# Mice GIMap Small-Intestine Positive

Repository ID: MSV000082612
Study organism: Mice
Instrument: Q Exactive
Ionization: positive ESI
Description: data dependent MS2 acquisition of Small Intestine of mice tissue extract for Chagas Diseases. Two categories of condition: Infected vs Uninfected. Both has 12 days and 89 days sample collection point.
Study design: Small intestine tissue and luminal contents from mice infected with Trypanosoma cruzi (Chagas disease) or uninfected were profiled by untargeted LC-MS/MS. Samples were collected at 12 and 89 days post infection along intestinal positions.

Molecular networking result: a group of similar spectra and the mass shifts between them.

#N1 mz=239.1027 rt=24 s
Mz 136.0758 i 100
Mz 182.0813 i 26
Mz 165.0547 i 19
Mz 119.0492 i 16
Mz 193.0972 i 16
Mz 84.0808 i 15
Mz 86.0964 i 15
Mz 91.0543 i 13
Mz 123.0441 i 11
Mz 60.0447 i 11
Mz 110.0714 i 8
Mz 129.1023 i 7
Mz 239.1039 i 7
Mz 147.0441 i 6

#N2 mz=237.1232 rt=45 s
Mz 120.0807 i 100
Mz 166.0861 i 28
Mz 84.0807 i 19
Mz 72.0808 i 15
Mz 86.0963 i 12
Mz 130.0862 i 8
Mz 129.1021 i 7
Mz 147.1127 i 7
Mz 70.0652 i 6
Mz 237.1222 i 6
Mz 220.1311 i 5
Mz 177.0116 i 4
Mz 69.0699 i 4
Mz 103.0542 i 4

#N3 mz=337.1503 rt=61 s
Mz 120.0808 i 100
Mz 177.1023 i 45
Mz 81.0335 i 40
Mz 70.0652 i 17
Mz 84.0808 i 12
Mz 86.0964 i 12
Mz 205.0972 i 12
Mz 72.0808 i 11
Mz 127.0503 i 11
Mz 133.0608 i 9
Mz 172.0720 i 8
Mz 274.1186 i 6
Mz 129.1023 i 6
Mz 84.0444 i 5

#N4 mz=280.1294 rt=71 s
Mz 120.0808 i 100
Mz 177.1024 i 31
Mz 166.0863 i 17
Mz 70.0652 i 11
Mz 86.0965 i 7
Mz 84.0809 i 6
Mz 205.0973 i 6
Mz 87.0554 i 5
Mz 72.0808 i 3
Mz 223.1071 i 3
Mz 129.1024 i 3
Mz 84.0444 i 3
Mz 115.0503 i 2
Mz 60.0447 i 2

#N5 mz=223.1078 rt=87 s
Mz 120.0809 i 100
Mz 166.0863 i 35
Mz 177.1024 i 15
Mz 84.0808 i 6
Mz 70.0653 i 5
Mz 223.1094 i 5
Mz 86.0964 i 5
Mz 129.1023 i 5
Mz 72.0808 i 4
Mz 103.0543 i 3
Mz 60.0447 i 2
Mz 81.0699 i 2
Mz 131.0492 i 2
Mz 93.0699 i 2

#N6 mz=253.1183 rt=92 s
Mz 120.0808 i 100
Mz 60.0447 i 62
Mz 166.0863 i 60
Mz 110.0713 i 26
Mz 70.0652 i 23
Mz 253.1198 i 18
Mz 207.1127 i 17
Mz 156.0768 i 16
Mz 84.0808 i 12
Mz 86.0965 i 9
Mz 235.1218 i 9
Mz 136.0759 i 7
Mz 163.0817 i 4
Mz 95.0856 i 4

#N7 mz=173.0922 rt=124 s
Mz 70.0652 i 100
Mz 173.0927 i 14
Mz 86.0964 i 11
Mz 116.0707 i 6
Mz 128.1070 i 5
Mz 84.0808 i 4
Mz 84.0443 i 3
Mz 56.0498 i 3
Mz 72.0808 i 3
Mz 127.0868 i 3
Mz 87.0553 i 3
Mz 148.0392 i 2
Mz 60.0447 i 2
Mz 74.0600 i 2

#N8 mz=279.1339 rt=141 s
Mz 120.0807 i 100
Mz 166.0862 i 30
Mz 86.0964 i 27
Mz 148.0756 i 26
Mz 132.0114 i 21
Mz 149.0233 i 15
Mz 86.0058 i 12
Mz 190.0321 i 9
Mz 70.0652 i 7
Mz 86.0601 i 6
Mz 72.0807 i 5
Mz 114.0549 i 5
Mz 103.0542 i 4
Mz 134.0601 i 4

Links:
N4 - N5: 57.0216 (+C2H3NO)
N2 - N5: 14.0155 (+CH2)
N1 - N5: 15.9949 (+O)
N6 - N5: 30.0106 (+CH2O)
N5 - N7: 50.0156 (+C4H2)
N8 - N5: 56.0261 (+C3H4O)
N3 - N4: 57.0209 (+C2H3NO)

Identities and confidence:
N5: C11H14N2O3, [M+H]+: Glycyl-L-phenylalanine or an isomer (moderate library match). NCC(=O)NC(Cc1ccccc1)C(=O)O. Compound class: Carboxylic acids and derivatives.
N4: Fragment formulas: 177.1024 C10H13N2O+, 166.0863 C9H12NO2+, 120.0808 C8H10N+. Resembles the [M+H]+ spectrum of PheGlyGlyPhe (NC(Cc1ccccc1)C(=O)NCC(=O)NCC(=O)NC(Cc1ccccc1)C(=O)O, m/z 427.1976); the precursor differs by -C9H9NO. Likely C13H17N3O4, observed as [M+H]+. Reads as a phenylalanine residue removed. Treat the relationship as a lead only.
N2: Main product ions: 166.0861 C9H12NO2+, 120.0807 C8H10N+, 84.0807 C5H10N+. Ion C12H17N2O3+, likely [M+H]+ of C12H16N2O3; structure open.
N1: [M+H]+ of C11H14N2O4. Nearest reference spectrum Gly-Tyr, NCC(=O)NC(Cc1ccc(O)cc1)C(=O)O; the fit is partial, so an isomer is as likely.
N6: Formula C12H16N2O4, ion [M+H]+. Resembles Ser-phe (c1(CC(NC(=O)C(N)CO)C(=O)O)ccccc1) but not peak for peak; possibly an isomer. Compound class: Organic acids and derivatives / Carboxylic acids and derivatives.
N7: Fragment formulas: 86.0964 C5H12N+, 70.0652 C4H8N+. Ion formula C7H13N2O3+; adduct and structure open. Class: Carboxylic acids and derivatives.
N8: Ion formula C14H19N2O4+; adduct and structure open. May be an in-source fragment.
N3: Ion C15H21N4O5+, likely [M+H]+ of C15H20N4O5; structure open.
